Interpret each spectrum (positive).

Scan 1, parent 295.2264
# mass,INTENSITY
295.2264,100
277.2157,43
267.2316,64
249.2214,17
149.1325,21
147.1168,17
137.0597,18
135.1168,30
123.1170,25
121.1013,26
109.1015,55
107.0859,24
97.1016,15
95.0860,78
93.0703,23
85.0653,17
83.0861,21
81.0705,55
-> Composition C18H31O3+; not identified further. (p = 1.00). Retention time: 599 s.
Assigned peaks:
81.0705 = C6H9+
83.0861 = C6H11+
85.0653 = C5H9O+
93.0703 = C7H9+
95.0860 = C7H11+
97.1016 = C7H13+
107.0859 = C8H11+
109.1015 = C8H13+
123.1170 = C9H15+
135.1168 = C10H15+
137.0597 = C8H9O2+
147.1168 = C11H15+
149.1325 = C11H17+
249.2214 = C17H29O+ loss of CH2O2
267.2316 = C17H31O2+ loss of CO
295.2264 = precursor

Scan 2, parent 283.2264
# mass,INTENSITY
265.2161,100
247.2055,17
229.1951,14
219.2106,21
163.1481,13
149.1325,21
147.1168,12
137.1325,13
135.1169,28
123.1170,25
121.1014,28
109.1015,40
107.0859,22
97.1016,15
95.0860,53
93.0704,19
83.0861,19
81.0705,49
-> Composition C17H31O3+; not identified further. (p = 0.99). Retention time: 607 s.
Assigned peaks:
81.0705 = C6H9+
83.0861 = C6H11+
93.0704 = C7H9+
95.0860 = C7H11+
97.1016 = C7H13+
107.0859 = C8H11+
109.1015 = C8H13+
123.1170 = C9H15+
135.1169 = C10H15+
137.1325 = C10H17+
147.1168 = C11H15+
149.1325 = C11H17+
163.1481 = C12H19+
219.2106 = C16H27+ loss of CH2O2 + H2O
229.1951 = C17H25+ loss of 3 H2O
247.2055 = C17H27O+ loss of 2 H2O
265.2161 = C17H29O2+ loss of H2O

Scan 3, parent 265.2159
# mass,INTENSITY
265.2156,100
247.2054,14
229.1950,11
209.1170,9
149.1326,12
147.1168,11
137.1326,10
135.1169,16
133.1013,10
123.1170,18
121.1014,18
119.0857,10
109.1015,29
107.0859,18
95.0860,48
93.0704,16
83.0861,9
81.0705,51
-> Composition C17H29O2+; not identified further. Class: Fatty Acyls. (p = 1.00). Retention time: 608 s.
Assigned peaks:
81.0705 = C6H9+
83.0861 = C6H11+
93.0704 = C7H9+
95.0860 = C7H11+
107.0859 = C8H11+
109.1015 = C8H13+
119.0857 = C9H11+
123.1170 = C9H15+
135.1169 = C10H15+
137.1326 = C10H17+
147.1168 = C11H15+
149.1326 = C11H17+
229.1950 = C17H25+ loss of 2 H2O
247.2054 = C17H27O+ loss of H2O
265.2156 = precursor

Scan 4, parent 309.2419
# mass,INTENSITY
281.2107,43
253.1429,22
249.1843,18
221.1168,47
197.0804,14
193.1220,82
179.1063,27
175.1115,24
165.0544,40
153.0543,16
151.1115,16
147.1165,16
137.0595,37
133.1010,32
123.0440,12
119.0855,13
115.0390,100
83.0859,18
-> Composition C19H33O3+; not identified further. (p = 0.97). Retention time: 614 s.
Assigned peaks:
83.0859 = C6H11+
115.0390 = C5H7O3+
119.0855 = C9H11+
123.0440 = C7H7O2+
137.0595 = C8H9O2+
147.1165 = C11H15+
151.1115 = C10H15O+
153.0543 = C8H9O3+
179.1063 = C11H15O2+
193.1220 = C12H17O2+

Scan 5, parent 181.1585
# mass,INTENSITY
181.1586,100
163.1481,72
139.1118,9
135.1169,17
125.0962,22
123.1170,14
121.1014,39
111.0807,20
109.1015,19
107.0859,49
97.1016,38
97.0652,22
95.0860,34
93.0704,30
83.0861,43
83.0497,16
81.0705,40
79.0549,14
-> Composition C12H21O+; not identified further. (p = 1.00). Retention time: 607 s.
Assigned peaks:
79.0549 = C6H7+
81.0705 = C6H9+
83.0497 = C5H7O+ loss of C7H14
83.0861 = C6H11+ loss of C6H10O
93.0704 = C7H9+ loss of C5H12O
95.0860 = C7H11+ loss of C5H10O
97.0652 = C6H9O+ loss of C6H12
97.1016 = C7H13+ loss of C5H8O
107.0859 = C8H11+ loss of C4H10O
109.1015 = C8H13+ loss of C4H8O
111.0807 = C7H11O+ loss of C5H10
123.1170 = C9H15+ loss of C3H6O
125.0962 = C8H13O+ loss of C4H8
135.1169 = C10H15+ loss of C2H6O
139.1118 = C9H15O+ loss of C3H6
163.1481 = C12H19+ loss of H2O
181.1586 = precursor

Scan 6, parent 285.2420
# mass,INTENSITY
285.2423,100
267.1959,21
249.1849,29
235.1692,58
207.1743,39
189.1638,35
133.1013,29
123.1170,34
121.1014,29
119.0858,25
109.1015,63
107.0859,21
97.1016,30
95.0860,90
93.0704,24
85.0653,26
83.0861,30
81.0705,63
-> Best ion formula, uncertain: C17H33O3+. (p = 0.88). Retention time: 597 s.
Assigned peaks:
81.0705 = C6H9+
83.0861 = C6H11+
85.0653 = C5H9O+
93.0704 = C7H9+
95.0860 = C7H11+
97.1016 = C7H13+
107.0859 = C8H11+
109.1015 = C8H13+
119.0858 = C9H11+
123.1170 = C9H15+
189.1638 = C14H21+ loss of C3H12O3
207.1743 = C14H23O+ loss of C3H10O2
285.2423 = precursor

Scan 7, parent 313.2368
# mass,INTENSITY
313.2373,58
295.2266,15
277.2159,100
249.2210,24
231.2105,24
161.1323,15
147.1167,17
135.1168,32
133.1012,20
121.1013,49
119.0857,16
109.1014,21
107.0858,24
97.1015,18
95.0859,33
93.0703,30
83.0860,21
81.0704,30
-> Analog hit: FA 18:2;O3 | [M+H-H2O]+ | delta +2.0157 | +H2. Ion formula C18H33O4+. Most simply two more hydrogens (a reduced form), position undetermined. Treat the relationship as a lead only. Retention time: 614 s.
Assigned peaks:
81.0704 = C6H9+
83.0860 = C6H11+
93.0703 = C7H9+
95.0859 = C7H11+
97.1015 = C7H13+
107.0858 = C8H11+
109.1014 = C8H13+
119.0857 = C9H11+
135.1168 = C10H15+
147.1167 = C11H15+
161.1323 = C12H17+
231.2105 = C17H27+ loss of CH6O4
277.2159 = C18H29O2+ loss of 2 H2O
295.2266 = C18H31O3+ loss of H2O
313.2373 = precursor

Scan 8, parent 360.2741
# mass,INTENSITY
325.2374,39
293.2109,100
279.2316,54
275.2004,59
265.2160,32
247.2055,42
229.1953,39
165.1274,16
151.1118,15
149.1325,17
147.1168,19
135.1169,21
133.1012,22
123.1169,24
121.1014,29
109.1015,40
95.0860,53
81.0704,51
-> Ion C19H38NO5+, likely [M+NH4]+ of C19H34O5; structure open. (p = 0.99). Retention time: 601 s.
Assigned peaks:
81.0704 = C6H9+
95.0860 = C7H11+
109.1015 = C8H13+
123.1169 = C9H15+
135.1169 = C10H15+
147.1168 = C11H15+
149.1325 = C11H17+
151.1118 = C10H15O+
165.1274 = C11H17O+
229.1953 = C17H25+
247.2055 = C17H27O+
265.2160 = C17H29O2+ loss of C2H9NO3
275.2004 = C18H27O2+ loss of CH11NO3
279.2316 = C18H31O2+ loss of CH7NO3
293.2109 = C18H29O3+ loss of CH9NO2
325.2374 = C19H33O4+ loss of H2O + NH3

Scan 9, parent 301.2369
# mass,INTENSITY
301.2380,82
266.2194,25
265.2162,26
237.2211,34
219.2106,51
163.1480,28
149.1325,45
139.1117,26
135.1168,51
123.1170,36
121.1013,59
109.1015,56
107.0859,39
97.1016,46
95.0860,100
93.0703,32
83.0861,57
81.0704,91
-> Ion C17H33O4+, likely [M+H]+ of C17H32O4; structure open. Class: Fatty Acyls. (p = 0.97). Retention time: 612 s.
Ranked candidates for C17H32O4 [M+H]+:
Heptadecanedioic acid, O=C(O)CCCCCCCCCCCCCCCC(=O)O (46%)
not listed (54%)
Assigned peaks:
81.0704 = C6H9+
83.0861 = C6H11+
93.0703 = C7H9+
95.0860 = C7H11+
97.1016 = C7H13+
107.0859 = C8H11+
109.1015 = C8H13+
123.1170 = C9H15+
135.1168 = C10H15+
139.1117 = C9H15O+
149.1325 = C11H17+
163.1480 = C12H19+
219.2106 = C16H27+ loss of CH6O4
237.2211 = C16H29O+ loss of CH2O2 + H2O
265.2162 = C17H29O2+ loss of 2 H2O
301.2380 = precursor

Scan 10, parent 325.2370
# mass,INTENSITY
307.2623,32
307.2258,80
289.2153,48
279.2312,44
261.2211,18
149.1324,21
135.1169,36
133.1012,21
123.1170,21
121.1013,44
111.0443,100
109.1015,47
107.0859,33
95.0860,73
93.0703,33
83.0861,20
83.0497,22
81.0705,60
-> Composition C19H33O4+; not identified further. (p = 1.00). Retention time: 599 s.
Assigned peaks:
81.0705 = C6H9+
83.0497 = C5H7O+
83.0861 = C6H11+
93.0703 = C7H9+
95.0860 = C7H11+
107.0859 = C8H11+
109.1015 = C8H13+
111.0443 = C6H7O2+
123.1170 = C9H15+
135.1169 = C10H15+
149.1324 = C11H17+
261.2211 = C18H29O+ loss of CH2O2 + H2O

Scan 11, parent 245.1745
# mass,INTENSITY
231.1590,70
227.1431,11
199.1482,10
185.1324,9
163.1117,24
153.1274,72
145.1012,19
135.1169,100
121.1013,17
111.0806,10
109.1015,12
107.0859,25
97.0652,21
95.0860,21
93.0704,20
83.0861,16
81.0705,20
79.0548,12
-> Ion C13H25O4+, likely [M+H]+ of C13H24O4; structure open. Class: Fatty Acyls. (p = 0.97). Retention time: 609 s.
Ranked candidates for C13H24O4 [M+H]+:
Dimethyl undecanedioate, COC(=O)CCCCCCCCCC(=O)OC (14%)
12-methoxy-12-oxododecanoic acid, COC(=O)CCCCCCCCCCC(=O)O (4%)
not listed (82%)
Assigned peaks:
79.0548 = C6H7+
81.0705 = C6H9+
83.0861 = C6H11+
93.0704 = C7H9+
95.0860 = C7H11+
97.0652 = C6H9O+
107.0859 = C8H11+
109.1015 = C8H13+
111.0806 = C7H11O+
135.1169 = C10H15+
145.1012 = C11H13+
153.1274 = C10H17O+ loss of C3H8O3
163.1117 = C11H15O+ loss of C2H10O3
231.1590 = C12H23O4+ loss of CH2

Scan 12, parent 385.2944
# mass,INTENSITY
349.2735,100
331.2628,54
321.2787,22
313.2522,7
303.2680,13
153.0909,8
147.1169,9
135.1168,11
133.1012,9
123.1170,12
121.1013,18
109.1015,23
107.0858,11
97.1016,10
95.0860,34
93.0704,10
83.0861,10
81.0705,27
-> Composition C22H41O5+; not identified further. (p = 1.00). Retention time: 615 s.
Assigned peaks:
81.0705 = C6H9+
83.0861 = C6H11+
93.0704 = C7H9+
95.0860 = C7H11+
97.1016 = C7H13+
107.0858 = C8H11+
109.1015 = C8H13+
123.1170 = C9H15+
135.1168 = C10H15+
147.1169 = C11H15+
153.0909 = C9H13O2+
303.2680 = C21H35O+ loss of CH6O4
321.2787 = C21H37O2+ loss of CH2O2 + H2O
349.2735 = C22H37O3+ loss of 2 H2O

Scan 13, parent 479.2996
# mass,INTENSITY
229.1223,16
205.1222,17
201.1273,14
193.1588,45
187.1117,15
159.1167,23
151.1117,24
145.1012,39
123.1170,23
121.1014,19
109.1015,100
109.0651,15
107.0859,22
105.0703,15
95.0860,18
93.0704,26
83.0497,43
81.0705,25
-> Composition C27H43O7+; not identified further. (p = 1.00). Retention time: 616 s.
Assigned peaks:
81.0705 = C6H9+
83.0497 = C5H7O+
93.0704 = C7H9+
95.0860 = C7H11+
105.0703 = C8H9+
107.0859 = C8H11+
109.0651 = C7H9O+
109.1015 = C8H13+
123.1170 = C9H15+
145.1012 = C11H13+
151.1117 = C10H15O+
159.1167 = C12H15+
187.1117 = C13H15O+
193.1588 = C13H21O+
201.1273 = C14H17O+
205.1222 = C13H17O2+
229.1223 = C15H17O2+

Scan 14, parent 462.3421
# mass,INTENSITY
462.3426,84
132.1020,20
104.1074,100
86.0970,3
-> Composition C24H48NO7+; not identified further. (p = 0.90). Retention time: 598 s.
Assigned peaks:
104.1074 = C5H14NO+
132.1020 = C6H14NO2+
462.3426 = precursor

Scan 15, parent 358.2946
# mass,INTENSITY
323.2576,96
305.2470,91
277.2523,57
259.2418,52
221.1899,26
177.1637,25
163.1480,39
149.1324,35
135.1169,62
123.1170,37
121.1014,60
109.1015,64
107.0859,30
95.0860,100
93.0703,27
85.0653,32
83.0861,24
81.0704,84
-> Ion C20H40NO4+, likely [M+NH4]+ of C20H36O4; structure open. (p = 0.97). Retention time: 610 s.
Assigned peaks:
81.0704 = C6H9+
83.0861 = C6H11+
85.0653 = C5H9O+
93.0703 = C7H9+
95.0860 = C7H11+
107.0859 = C8H11+
109.1015 = C8H13+
123.1170 = C9H15+
135.1169 = C10H15+
149.1324 = C11H17+
163.1480 = C12H19+
177.1637 = C13H21+
259.2418 = C19H31+ loss of CH9NO4

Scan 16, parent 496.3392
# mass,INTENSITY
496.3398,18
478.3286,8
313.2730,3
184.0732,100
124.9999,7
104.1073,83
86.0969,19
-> Fragments are those of a lysophosphatidylcholine. Mass fits LPC 16:0, C24H50NO7P, as [M+H]+. Retention time: 613 s.
Assigned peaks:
86.0969 = C5H12N+
104.1073 = C5H14NO+
124.9999 = C2H6O4P+
184.0732 = C5H15NO4P+
496.3398 = precursor

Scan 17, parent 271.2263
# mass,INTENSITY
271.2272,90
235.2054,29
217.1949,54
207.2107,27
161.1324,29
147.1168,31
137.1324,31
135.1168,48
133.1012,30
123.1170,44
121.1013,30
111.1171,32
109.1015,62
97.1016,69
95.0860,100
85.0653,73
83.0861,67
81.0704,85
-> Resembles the [M+H]+ spectrum of 12-Hydroxy lauric acid (O=C(O)CCCCCCCCCCCO, m/z 217.1798); the precursor differs by +C4H6. That gives C16H30O3 ([M+H]+). The scaffold is a hypothesis. Retention time: 617 s.
Assigned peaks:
81.0704 = C6H9+
83.0861 = C6H11+
85.0653 = C5H9O+
95.0860 = C7H11+
97.1016 = C7H13+
109.1015 = C8H13+
111.1171 = C8H15+
123.1170 = C9H15+
135.1168 = C10H15+
137.1324 = C10H17+
147.1168 = C11H15+
217.1949 = C16H25+ loss of 3 H2O
235.2054 = C16H27O+ loss of 2 H2O
271.2272 = precursor

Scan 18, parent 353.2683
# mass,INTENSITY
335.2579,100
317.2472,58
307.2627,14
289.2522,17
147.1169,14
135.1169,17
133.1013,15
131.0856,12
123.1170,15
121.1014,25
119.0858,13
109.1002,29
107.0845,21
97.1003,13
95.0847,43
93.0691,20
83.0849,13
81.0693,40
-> Composition C21H37O4+; not identified further. (p = 1.00). Retention time: 604 s.
Assigned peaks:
81.0693 = C6H9+
83.0849 = C6H11+
119.0858 = C9H11+
123.1170 = C9H15+
131.0856 = C10H11+
135.1169 = C10H15+
147.1169 = C11H15+
335.2579 = C21H35O3+ loss of H2O

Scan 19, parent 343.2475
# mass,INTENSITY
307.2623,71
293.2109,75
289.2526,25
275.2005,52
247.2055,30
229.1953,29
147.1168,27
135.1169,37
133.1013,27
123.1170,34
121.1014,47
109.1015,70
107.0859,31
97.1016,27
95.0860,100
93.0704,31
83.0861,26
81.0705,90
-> Ion C19H35O5+, likely [M+H]+ of C19H34O5; structure open. (p = 0.96). Retention time: 602 s.
Assigned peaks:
81.0705 = C6H9+
83.0861 = C6H11+
93.0704 = C7H9+
95.0860 = C7H11+
97.1016 = C7H13+
107.0859 = C8H11+
109.1015 = C8H13+
123.1170 = C9H15+
135.1169 = C10H15+
147.1168 = C11H15+
229.1953 = C17H25+
247.2055 = C17H27O+ loss of C2H8O4
275.2005 = C18H27O2+ loss of CH8O3
293.2109 = C18H29O3+ loss of CH6O2

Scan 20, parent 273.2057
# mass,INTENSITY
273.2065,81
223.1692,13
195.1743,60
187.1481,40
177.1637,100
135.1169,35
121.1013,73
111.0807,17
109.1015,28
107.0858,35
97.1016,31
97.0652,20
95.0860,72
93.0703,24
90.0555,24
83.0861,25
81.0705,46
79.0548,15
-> Ion C15H29O4+, likely [M+H]+ of C15H28O4; structure open. Class: Fatty Acyls. (p = 0.95). Retention time: 611 s.
Ranked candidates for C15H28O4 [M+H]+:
14-methoxy-14-oxotetradecanoic acid, COC(=O)CCCCCCCCCCCCC(=O)O (43%)
Pentadecanedioic acid, O=C(O)CCCCCCCCCCCCCC(=O)O (6%)
not listed (51%)
Assigned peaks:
79.0548 = C6H7+
81.0705 = C6H9+
83.0861 = C6H11+
93.0703 = C7H9+
95.0860 = C7H11+
97.0652 = C6H9O+
97.1016 = C7H13+
107.0858 = C8H11+
109.1015 = C8H13+
111.0807 = C7H11O+
135.1169 = C10H15+
177.1637 = C13H21+ loss of C2H8O4
187.1481 = C14H19+ loss of CH10O4
195.1743 = C13H23O+ loss of C2H6O3
223.1692 = C14H23O2+ loss of CH6O2
273.2065 = precursor

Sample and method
Source given for the study: environmental samples
Mass spectrometer: Q Exactive
Preparation in this study: Seawater spiked with xenobiotics, stored at pH 2 or pH 7 for 20 h, solid phase extraction on PPL resin, LC-MS on Q Exactive.
Study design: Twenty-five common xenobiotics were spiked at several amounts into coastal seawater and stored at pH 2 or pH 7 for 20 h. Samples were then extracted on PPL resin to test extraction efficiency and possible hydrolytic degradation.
Treatment: xenobiotic mix spike
Time: 20 h
Dose: 1 ng
Material: seawater extracted on PPL resin
Setting: coastal seawater pier
Storage ph: 2
Dataset: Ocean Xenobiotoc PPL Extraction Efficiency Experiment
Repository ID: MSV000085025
